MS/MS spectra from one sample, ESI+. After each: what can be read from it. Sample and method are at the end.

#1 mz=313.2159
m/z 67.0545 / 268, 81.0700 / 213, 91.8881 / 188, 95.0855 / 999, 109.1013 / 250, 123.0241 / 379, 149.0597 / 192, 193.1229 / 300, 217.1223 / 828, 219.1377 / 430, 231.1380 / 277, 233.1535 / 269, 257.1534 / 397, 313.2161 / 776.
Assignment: The ion is C21H29O2+. Retention 5.5 min.
Structure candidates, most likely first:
- 11-Hydroxy-THC, CCCCCc1cc(O)c2c(c1)OC(C)(C)C1CCC(CO)=CC21 as [M+H-H2O]+, p=14%
- 8-Hydroxy-delta-9-THC, CCCCCc1cc(O)c2c(c1)OC(C)(C)C1CC(O)C(C)=CC21 as [M+H-H2O]+, p=11%
- Cannabielsoin, C=C(C)C1CCC(C)(O)C2Oc3cc(CCCCC)cc(O)c3C12 as [M+H-H2O]+, p=9%
- C=C1CCC2C(c3c(O)cc(CCCCC)cc3OC2(C)C)C1O as [M+H-H2O]+, p=8%
- 2-hex-4-ynyl-2-methyl-7-pentylchromen-5-ol, CC#CCCCC1(C)C=Cc2c(O)cc(CCCCC)cc2O1 as [M+H]+, p=3%
- something else, p=55%

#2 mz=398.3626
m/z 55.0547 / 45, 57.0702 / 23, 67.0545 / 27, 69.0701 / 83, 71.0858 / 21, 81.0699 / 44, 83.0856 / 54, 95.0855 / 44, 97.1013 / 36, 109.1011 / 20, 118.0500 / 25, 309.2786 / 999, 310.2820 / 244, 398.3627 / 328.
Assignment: The ion is C24H48NO3+. Likely class: Fatty Acyls. Retention 5.5 min.
Structure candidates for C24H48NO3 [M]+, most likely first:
- CCCCCCCCC=CCCCCCCCC(=O)OCC[N+](C)(C)CCO, p=46%
- something else, p=54%

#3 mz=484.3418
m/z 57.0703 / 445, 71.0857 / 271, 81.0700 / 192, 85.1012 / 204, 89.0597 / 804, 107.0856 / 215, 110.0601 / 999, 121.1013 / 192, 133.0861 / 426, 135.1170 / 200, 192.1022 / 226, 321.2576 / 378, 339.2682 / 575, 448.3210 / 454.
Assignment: Fragments: 448.3210 C30H42NO2+, 339.2682 C24H35O+, 110.0601 C6H8NO+. Ion C30H46NO4+, likely [M+H]+ of C30H45NO4; structure open. Likely class: Steroids and steroid derivatives. Retention 5.5 min.
Structure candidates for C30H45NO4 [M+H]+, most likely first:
- CC(CCC(=O)Nc1ccccc1O)C1CCC2C3CCC4CC(O)CCC4(C)C3CC(O)C12C (in silico), p=13%
- something else, p=87%

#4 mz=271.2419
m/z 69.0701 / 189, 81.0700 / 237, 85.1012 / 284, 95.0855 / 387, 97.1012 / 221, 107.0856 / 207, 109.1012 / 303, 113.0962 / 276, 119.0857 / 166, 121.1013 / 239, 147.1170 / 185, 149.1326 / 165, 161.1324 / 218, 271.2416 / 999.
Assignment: The ion is C20H31+. Retention 5.5 min.

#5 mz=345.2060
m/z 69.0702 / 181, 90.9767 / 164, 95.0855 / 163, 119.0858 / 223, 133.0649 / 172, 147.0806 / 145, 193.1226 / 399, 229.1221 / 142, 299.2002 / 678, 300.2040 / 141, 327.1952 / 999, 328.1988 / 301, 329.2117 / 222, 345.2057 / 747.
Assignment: Peaks explained: 327.1952 C21H27O3+, 299.2002 C20H27O2+, 193.1226 C12H17O2+. Formula C21H28O4, ion [M+H]+. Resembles 11-Nor-9-carboxy-.DELTA.9-THC (CCCCCc1cc(O)c2c(c1)OC(C)(C)C1CCC(C(=O)O)=CC21) but not peak for peak; possibly an isomer. Compound class: Benzopyrans. Retention 5.5 min.

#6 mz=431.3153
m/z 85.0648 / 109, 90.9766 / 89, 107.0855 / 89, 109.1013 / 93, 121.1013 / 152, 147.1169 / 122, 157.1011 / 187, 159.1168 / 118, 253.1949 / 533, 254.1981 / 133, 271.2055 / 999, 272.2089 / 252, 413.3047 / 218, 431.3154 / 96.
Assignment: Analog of diosgenin (CC1CCC2(OC1)OC1CC3C4CC=C5CC(O)CCC5(C)C4CCC3(C)C1C2C); mass difference +15.9949, +O. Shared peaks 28, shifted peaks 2. So [M+H]+ of C27H42O4. Most simply an extra oxygen (hydroxylated or oxidized form), position undetermined. The scaffold is a hypothesis. Retention 5.5 min.

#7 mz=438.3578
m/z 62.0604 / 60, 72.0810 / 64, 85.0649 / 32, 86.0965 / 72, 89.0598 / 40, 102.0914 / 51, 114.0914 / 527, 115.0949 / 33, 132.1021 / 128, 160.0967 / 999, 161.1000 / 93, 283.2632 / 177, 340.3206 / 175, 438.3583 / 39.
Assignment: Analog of FA 19:1 amide of leucine; mass difference +27.9949, +CO. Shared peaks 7, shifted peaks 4. Likely C26H47NO4, observed as [M+H]+. Treat the relationship as a lead only. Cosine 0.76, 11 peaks. Retention 5.5 min.

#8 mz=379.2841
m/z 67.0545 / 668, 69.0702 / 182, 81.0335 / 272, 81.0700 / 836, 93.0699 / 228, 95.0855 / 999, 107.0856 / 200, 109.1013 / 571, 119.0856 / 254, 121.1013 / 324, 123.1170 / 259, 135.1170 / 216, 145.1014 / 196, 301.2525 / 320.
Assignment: Ion C23H39O4+, likely [M+H]+ of C23H38O4; structure open. Retention 5.6 min.
Structure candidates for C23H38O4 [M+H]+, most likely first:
- Persenone A, CCCCCC=CCC=CCCCCCC=CC(=O)CC(O)COC(C)=O, p=18%
- something else, p=82%

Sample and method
Organism or sample type: Homo sapiens
Instrument: Q Exactive
Sample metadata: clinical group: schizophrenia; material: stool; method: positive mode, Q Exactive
Data set: Schizophrenia and aging study
